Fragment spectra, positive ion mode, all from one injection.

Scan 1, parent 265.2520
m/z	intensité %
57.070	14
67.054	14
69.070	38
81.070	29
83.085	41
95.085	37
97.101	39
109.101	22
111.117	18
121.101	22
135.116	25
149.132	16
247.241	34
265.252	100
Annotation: Composition C18H33O+; not identified further. May be an in-source fragment. (p = 1.00). Elutes at 8.0 min.
Peak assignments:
  265.252 precursor
  247.241 C18H31+
  149.132 C11H17+
  135.116 C10H15+
  121.101 C9H13+
  111.117 C8H15+
  109.101 C8H13+
  97.101 C7H13+
  95.085 C7H11+
  83.085 C6H11+
  81.070 C6H9+
  69.070 C5H9+
  67.054 C5H7+
  57.070 C4H9+

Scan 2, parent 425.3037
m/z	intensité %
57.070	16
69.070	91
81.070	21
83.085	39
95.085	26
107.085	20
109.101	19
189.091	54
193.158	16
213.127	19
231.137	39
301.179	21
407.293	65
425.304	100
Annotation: Composition C28H41O3+; not identified further. (p = 1.00). Elutes at 8.0 min.
Peak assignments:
  425.304 precursor
  407.293 C28H39O2+
  301.179 C19H25O3+
  231.137 C15H19O2+
  213.127 C15H17O+
  193.158 C13H21O+
  189.091 C12H13O2+
  109.101 C8H13+
  107.085 C8H11+
  95.085 C7H11+
  83.085 C6H11+
  81.070 C6H9+
  69.070 C5H9+
  57.070 C4H9+

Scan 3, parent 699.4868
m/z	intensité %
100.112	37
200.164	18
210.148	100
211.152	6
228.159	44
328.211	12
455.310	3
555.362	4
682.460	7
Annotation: Enniatin A, C36H63N3O9, [M+NH4]+, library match (level 2). SMILES CCC(C)C1C(=O)OC(C(C)C)C(=O)N(C)C(C(C)CC)C(=O)OC(C(C)C)C(=O)N(C)C(C(C)CC)C(=O)OC(C(C)C)C(=O)N1C Isomers are not excluded. Elutes at 8.0 min.
Peak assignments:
  682.460 C36H64N3O9+
  555.362 C29H51N2O8+
  455.310 C24H43N2O6+
  328.211 C17H30NO5+
  228.159 C12H22NO3+
  210.148 C12H20NO2+
  200.164 C11H22NO2+
  100.112 C6H14N+

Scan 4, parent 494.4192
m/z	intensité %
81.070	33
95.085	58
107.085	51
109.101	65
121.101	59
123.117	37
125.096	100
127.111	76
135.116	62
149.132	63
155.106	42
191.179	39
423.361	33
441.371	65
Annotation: Composition C30H56NO4+; not identified further. (p = 0.99). Elutes at 8.0 min.
Peak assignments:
  441.371 C30H49O2+
  423.361 C30H47O+
  191.179 C14H23+
  155.106 C9H15O2+
  149.132 C11H17+
  135.116 C10H15+
  127.111 C8H15O+
  125.096 C8H13O+
  123.117 C9H15+
  121.101 C9H13+
  109.101 C8H13+
  107.085 C8H11+
  95.085 C7H11+
  81.070 C6H9+

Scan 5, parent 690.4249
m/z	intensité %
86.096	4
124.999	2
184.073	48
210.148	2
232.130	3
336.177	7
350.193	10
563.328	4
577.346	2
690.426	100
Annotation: No confident match or formula. Elutes at 8.0 min.

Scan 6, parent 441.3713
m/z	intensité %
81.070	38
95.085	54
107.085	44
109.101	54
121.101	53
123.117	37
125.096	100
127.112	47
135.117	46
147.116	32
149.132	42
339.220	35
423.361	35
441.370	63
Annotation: Composition C30H49O2+; not identified further. (p = 1.00). Elutes at 8.0 min.
Peak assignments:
  441.370 precursor
  423.361 C30H47O+
  149.132 C11H17+
  147.116 C11H15+
  135.117 C10H15+
  127.112 C8H15O+
  125.096 C8H13O+
  123.117 C9H15+
  121.101 C9H13+
  109.101 C8H13+
  107.085 C8H11+
  95.085 C7H11+
  81.070 C6H9+

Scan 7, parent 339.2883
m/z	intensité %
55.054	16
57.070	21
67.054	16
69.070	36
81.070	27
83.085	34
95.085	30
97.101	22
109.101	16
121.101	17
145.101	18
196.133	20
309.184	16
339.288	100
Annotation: Composition C21H39O3+; not identified further. (p = 1.00). Elutes at 8.0 min.
Peak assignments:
  339.288 precursor
  145.101 C11H13+
  121.101 C9H13+
  109.101 C8H13+
  97.101 C7H13+
  95.085 C7H11+
  83.085 C6H11+
  81.070 C6H9+
  69.070 C5H9+
  67.054 C5H7+
  57.070 C4H9+
  55.054 C4H7+

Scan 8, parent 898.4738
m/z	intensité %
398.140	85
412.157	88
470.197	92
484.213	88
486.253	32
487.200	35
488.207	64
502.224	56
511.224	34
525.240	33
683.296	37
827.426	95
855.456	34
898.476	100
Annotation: No annotation. Elutes at 8.0 min.

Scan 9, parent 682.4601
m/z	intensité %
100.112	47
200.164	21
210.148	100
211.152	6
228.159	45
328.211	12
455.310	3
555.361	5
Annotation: [M+H]+, C36H63N3O9, CCC(C)C1C(=O)OC(C(C)C)C(=O)N(C)C(C(C)CC)C(=O)OC(C(C)C)C(=O)N(C)C(C(C)CC)C(=O)OC(C(C)C)C(=O)N1C, Enniatin A [level 2] Isomers are not excluded. Elutes at 8.0 min.
Peak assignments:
  555.361 C29H51N2O8+
  455.310 C24H43N2O6+
  328.211 C17H30NO5+
  228.159 C12H22NO3+
  210.148 C12H20NO2+
  200.164 C11H22NO2+
  100.112 C6H14N+

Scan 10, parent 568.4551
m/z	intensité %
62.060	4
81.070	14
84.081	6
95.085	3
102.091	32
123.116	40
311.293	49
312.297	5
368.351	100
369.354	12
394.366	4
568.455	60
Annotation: Composition C33H62NO6+; not identified further. (p = 0.99). Elutes at 8.1 min.
Peak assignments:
  568.455 precursor
  394.366 C25H48NO2+
  368.351 C23H46NO2+
  311.293 C20H39O2+
  123.116 C9H15+
  102.091 C5H12NO+
  84.081 C5H10N+
  81.070 C6H9+
  62.060 C2H8NO+

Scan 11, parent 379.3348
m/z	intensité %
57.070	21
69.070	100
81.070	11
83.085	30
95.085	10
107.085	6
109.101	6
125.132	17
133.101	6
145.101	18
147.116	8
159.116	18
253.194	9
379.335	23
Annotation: Composition C28H43+; not identified further. Class: Steroids and steroid derivatives. (p = 1.00). Elutes at 8.1 min.
Chance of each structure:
  Ergosterol, CC(C)C(C)C=CC(C)C1CCC2C3=CC=C4CC(O)CCC4(C)C3CCC21C as [M+H-H2O]+, p=0.26
  CC(C)C(C)C=CC(C)C1CCC2C3C(O)C=C4CC(O)CCC4(C)C3CCC12C as [M+H-2H2O]+, p=0.08
  CC1=C(C=CC2=CCCC3(C)C2CCC3C(C)C=CC(C)C(C)C)CC(O)CC1 as [M+H-H2O]+, p=0.04
  ergosta-7,22-diene-3beta,6beta-diol, CC(C)C(C)C=CC(C)C1CCC2C3=CC(O)C4CC(O)CCC4(C)C3CCC21C as [M+H-2H2O]+, p=0.03
  none of these, p=0.59
Peak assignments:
  379.335 precursor
  253.194 C19H25+
  159.116 C12H15+
  147.116 C11H15+
  145.101 C11H13+
  133.101 C10H13+
  125.132 C9H17+
  109.101 C8H13+
  107.085 C8H11+
  95.085 C7H11+
  83.085 C6H11+
  81.070 C6H9+
  69.070 C5H9+
  57.070 C4H9+

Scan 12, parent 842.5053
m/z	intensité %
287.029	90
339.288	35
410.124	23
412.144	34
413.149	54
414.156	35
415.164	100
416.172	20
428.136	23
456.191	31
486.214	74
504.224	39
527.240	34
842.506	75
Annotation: Unknown. Elutes at 8.1 min.

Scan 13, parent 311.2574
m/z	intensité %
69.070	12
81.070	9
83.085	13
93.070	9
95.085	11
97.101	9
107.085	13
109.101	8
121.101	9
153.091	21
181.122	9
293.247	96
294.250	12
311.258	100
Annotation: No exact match. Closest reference: FA 18:1 ([M+H-H2O]+ 265.2526), shifted by +46.0055 (+CH2O2). Ion formula C19H35O3+. Treat the relationship as a lead only. Elutes at 8.1 min.
Peak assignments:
  311.258 precursor
  293.247 C19H33O2+
  181.122 C11H17O2+
  153.091 C9H13O2+
  121.101 C9H13+
  109.101 C8H13+
  107.085 C8H11+
  97.101 C7H13+
  95.085 C7H11+
  93.070 C7H9+
  83.085 C6H11+
  81.070 C6H9+
  69.070 C5H9+

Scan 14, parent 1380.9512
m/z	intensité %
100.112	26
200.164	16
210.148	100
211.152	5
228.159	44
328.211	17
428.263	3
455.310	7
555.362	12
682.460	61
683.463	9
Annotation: Unknown. Elutes at 8.1 min.

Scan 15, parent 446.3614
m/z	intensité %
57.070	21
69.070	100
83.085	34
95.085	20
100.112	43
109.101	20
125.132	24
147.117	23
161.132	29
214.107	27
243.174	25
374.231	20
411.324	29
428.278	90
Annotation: Composition C28H48NO3+; not identified further. (p = 0.98). Elutes at 8.1 min.
Peak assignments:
  411.324 C28H43O2+
  243.174 C17H23O+
  161.132 C12H17+
  147.117 C11H15+
  125.132 C9H17+
  109.101 C8H13+
  95.085 C7H11+
  83.085 C6H11+
  69.070 C5H9+
  57.070 C4H9+

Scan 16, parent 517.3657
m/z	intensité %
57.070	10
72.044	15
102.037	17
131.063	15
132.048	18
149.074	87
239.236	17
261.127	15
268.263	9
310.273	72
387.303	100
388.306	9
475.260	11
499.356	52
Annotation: C27H53N2O5S+; most likely C27H52N2O5S as [M+H]+. No structure assigned. (p = 0.98). Elutes at 8.1 min.
Chance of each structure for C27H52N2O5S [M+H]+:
  CCCCCCCCCCCCCCCC(=O)SCCNC(=O)CCNC(=O)C(O)C(C)(C)CO (in silico), p=0.14
  CC(C)CCCCCCCCCCCCC(=O)SCCNC(=O)CCNC(=O)C(O)C(C)(C)CO (in silico), p=0.03
  none of these, p=0.83
Peak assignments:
  499.356 C27H51N2O4S+
  387.303 C21H43N2O2S+
  310.273 C19H36NO2+
  268.263 C17H34NO+
  239.236 C16H31O+
  149.074 C5H13N2OS+
  132.048 C5H10NOS+
  131.063 C5H11N2S+
  102.037 C4H8NS+
  72.044 C3H6NO+
  57.070 C4H9+

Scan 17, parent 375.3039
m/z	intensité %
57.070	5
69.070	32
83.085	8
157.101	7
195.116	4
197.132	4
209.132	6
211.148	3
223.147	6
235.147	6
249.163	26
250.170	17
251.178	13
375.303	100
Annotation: Composition C28H39+; not identified further. (p = 1.00). Elutes at 8.1 min.
Peak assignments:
  375.303 precursor
  251.178 C19H23+
  250.170 C19H22+•
  249.163 C19H21+
  235.147 C18H19+
  223.147 C17H19+
  211.148 C16H19+
  209.132 C16H17+
  197.132 C15H17+
  195.116 C15H15+
  157.101 C12H13+
  83.085 C6H11+
  69.070 C5H9+
  57.070 C4H9+

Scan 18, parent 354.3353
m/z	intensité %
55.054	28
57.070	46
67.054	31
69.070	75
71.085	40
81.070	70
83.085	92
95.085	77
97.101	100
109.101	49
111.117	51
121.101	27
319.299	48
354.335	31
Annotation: Level 3: related to FA 22:1 amide, with +O (+15.9949 Da). Formula C22H43NO2, [M+H]+. Likely change: an extra oxygen (hydroxylated or oxidized form). The link is tentative. Elutes at 8.1 min.
Peak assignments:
  354.335 precursor
  319.299 C22H39O+
  121.101 C9H13+
  111.117 C8H15+
  109.101 C8H13+
  97.101 C7H13+
  95.085 C7H11+
  83.085 C6H11+
  81.070 C6H9+
  71.085 C5H11+
  69.070 C5H9+
  67.054 C5H7+
  57.070 C4H9+
  55.054 C4H7+

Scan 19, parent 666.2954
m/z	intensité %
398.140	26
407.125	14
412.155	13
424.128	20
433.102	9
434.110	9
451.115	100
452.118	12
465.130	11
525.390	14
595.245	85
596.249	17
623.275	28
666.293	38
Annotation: No confident match or formula. Elutes at 8.2 min.

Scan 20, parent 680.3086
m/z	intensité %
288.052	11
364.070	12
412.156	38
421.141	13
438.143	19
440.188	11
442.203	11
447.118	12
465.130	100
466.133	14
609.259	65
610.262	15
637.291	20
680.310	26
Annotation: No confident match or formula. Elutes at 8.2 min.

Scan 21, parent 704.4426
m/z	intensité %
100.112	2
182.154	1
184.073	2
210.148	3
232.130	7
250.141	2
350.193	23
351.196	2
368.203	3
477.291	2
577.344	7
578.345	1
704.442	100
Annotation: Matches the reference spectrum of Enniatin A. Formula C36H63N3O9, ion [M+Na]+, structure CCC(C)C1C(=O)OC(C(C)C)C(=O)N(C)C(C(C)CC)C(=O)OC(C(C)C)C(=O)N(C)C(C(C)CC)C(=O)OC(C(C)C)C(=O)N1C. Isomers are not excluded. Elutes at 8.2 min.
Peak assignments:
  704.442 precursor
  577.344 C29H50N2NaO8+
  477.291 C24H42N2NaO6+
  368.203 C17H31NNaO6+
  250.141 C12H21NNaO3+
  232.130 C12H19NNaO2+
  210.148 C12H20NO2+
  182.154 C11H20NO+
  100.112 C6H14N+

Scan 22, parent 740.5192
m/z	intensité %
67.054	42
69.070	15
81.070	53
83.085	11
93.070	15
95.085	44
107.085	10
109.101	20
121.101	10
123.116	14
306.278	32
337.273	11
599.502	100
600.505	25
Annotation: PE 36:4, C41H74NO8P, [M+H]+; phosphatidylethanolamine by its class-specific fragments. Elutes at 8.2 min.
Peak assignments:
  599.502 C39H67O4+
  337.273 C21H37O3+
  306.278 C20H36NO+
  123.116 C9H15+
  121.101 C9H13+
  109.101 C8H13+
  107.085 C8H11+
  95.085 C7H11+
  93.070 C7H9+
  83.085 C6H11+
  81.070 C6H9+
  69.070 C5H9+
  67.054 C5H7+

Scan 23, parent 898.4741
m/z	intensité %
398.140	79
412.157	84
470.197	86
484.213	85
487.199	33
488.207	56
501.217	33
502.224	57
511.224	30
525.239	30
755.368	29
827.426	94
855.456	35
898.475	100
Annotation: No confident match or formula. Elutes at 8.2 min.

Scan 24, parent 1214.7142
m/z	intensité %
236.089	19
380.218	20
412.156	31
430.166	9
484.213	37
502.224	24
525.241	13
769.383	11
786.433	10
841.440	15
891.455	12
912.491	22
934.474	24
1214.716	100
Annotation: No confident match or formula. Elutes at 8.2 min.

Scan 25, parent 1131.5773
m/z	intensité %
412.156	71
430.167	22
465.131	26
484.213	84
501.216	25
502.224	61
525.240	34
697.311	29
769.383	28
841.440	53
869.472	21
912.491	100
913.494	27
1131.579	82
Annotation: No annotation. Elutes at 8.3 min.

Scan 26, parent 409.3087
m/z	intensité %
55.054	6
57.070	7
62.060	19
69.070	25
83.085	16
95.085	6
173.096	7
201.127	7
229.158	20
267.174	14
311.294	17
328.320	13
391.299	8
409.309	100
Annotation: Composition C28H41O2+; not identified further. (p = 0.94). Elutes at 8.3 min.
Peak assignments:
  409.309 precursor
  391.299 C28H39O+
  267.174 C19H23O+
  229.158 C16H21O+
  201.127 C14H17O+
  173.096 C12H13O+
  95.085 C7H11+
  83.085 C6H11+
  69.070 C5H9+
  57.070 C4H9+
  55.054 C4H7+

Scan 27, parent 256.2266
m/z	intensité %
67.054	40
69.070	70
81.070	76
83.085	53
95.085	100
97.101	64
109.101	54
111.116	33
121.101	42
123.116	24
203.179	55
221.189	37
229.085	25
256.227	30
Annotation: Composition C15H30NO2+; not identified further. (p = 1.00). Elutes at 8.3 min.
Peak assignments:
  256.227 precursor
  221.189 C15H25O+
  203.179 C15H23+
  123.116 C9H15+
  121.101 C9H13+
  111.116 C8H15+
  109.101 C8H13+
  97.101 C7H13+
  95.085 C7H11+
  83.085 C6H11+
  81.070 C6H9+
  69.070 C5H9+
  67.054 C5H7+

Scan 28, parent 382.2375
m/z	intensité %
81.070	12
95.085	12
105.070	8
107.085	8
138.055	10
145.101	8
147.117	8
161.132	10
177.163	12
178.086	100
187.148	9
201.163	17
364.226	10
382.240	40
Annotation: Composition C24H32NO3+; not identified further. (p = 1.00). Elutes at 8.4 min.
Chance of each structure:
  CC=CC=CC1C=CC2CC(C)CCC2C1(C)C(=O)c1c(O)[nH]c(C(C)O)c1O as [M+H-H2O]+, p=0.06
  CC=CC=CC1C=CC2CC(C)CCC2C1(C)C(=O)C1=C(O)C(=CC)NC1=O as [M+H]+ (in silico), p=0.04
  none of these, p=0.90
Peak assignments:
  382.240 precursor
  364.226 C24H30NO2+
  201.163 C15H21+
  187.148 C14H19+
  178.086 C10H12NO2+
  177.163 C13H21+
  161.132 C12H17+
  147.117 C11H15+
  145.101 C11H13+
  138.055 C7H8NO2+
  107.085 C8H11+
  105.070 C8H9+
  95.085 C7H11+
  81.070 C6H9+

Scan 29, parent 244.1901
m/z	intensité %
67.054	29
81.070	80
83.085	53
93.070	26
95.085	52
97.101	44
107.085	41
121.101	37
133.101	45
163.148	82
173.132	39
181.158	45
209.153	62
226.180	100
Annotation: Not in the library, but it fragments like Brassylic acid (O=C(O)CCCCCCCCCCCC(=O)O) offset by -0.9840 = +HN -O. That gives C13H25NO3 ([M+H]+). Most simply O replaced by NH (such as acid to amide), position undetermined. The link is tentative. Elutes at 8.4 min.
Peak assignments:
  226.180 C13H24NO2+
  209.153 C13H21O2+
  181.158 C12H21O+
  173.132 C13H17+
  163.148 C12H19+
  121.101 C9H13+
  107.085 C8H11+
  97.101 C7H13+
  95.085 C7H11+
  93.070 C7H9+
  83.085 C6H11+
  81.070 C6H9+
  67.054 C5H7+

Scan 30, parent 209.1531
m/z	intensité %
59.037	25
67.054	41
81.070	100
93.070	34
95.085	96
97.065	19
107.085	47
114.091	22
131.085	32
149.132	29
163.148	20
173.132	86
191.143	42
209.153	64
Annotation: Composition C13H21O2+; not identified further. (p = 1.00). Elutes at 8.4 min.
Peak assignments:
  209.153 precursor
  191.143 C13H19O+
  173.132 C13H17+
  163.148 C12H19+
  149.132 C11H17+
  131.085 C10H11+
  107.085 C8H11+
  97.065 C6H9O+
  95.085 C7H11+
  93.070 C7H9+
  81.070 C6H9+
  67.054 C5H7+

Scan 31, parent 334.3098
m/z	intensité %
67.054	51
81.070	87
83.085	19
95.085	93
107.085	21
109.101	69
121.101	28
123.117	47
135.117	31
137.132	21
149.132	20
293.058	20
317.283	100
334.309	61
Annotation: Composition C22H40NO+; not identified further. (p = 1.00). Elutes at 8.4 min.
Peak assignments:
  334.309 precursor
  317.283 C22H37O+
  149.132 C11H17+
  137.132 C10H17+
  135.117 C10H15+
  123.117 C9H15+
  121.101 C9H13+
  109.101 C8H13+
  107.085 C8H11+
  95.085 C7H11+
  83.085 C6H11+
  81.070 C6H9+
  67.054 C5H7+

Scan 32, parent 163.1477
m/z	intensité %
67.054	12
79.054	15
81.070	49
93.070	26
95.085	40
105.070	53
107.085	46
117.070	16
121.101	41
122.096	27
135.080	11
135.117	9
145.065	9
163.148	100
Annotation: Composition C12H19+; not identified further. (p = 0.99). Elutes at 8.4 min.
Peak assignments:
  163.148 precursor
  135.117 C10H15+
  121.101 C9H13+
  107.085 C8H11+
  105.070 C8H9+
  95.085 C7H11+
  93.070 C7H9+
  81.070 C6H9+
  79.054 C6H7+
  67.054 C5H7+

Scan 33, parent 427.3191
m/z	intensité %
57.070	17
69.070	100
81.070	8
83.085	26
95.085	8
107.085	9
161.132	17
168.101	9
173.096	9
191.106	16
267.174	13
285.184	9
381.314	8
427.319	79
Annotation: C28H43O3+; most likely C28H42O3 as [M+H]+. No structure assigned. (p = 0.80). Elutes at 8.4 min.
Chance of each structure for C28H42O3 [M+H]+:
  5,8-Epidioxyergosta-6,9(11),22-trien-3-ol, CC(C)C(C)C=CC(C)C1CCC2C34C=CC5(CC(O)CCC5(C)C3=CCC12C)OO4, p=0.07
  CC(C)C(C)C=CC(C)C1CCC2C3C(=O)C4OC45CC(O)CCC5(C)C3=CCC12C, p=0.06
  none of these, p=0.87
Peak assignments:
  427.319 precursor
  381.314 C27H41O+
  285.184 C19H25O2+
  267.174 C19H23O+
  191.106 C12H15O2+
  173.096 C12H13O+
  161.132 C12H17+
  107.085 C8H11+
  95.085 C7H11+
  83.085 C6H11+
  81.070 C6H9+
  69.070 C5H9+
  57.070 C4H9+

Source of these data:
Organism or sample type: Alternaria
Acquired on: Q Exactive
Time: 3 weeks
Extract: ethyl acetate
Material: fungal culture extract
Method: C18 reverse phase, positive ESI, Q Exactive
Project: Chemical and Genetic Fungal Diversity
Keywords: LCMS, ALTERNARIA
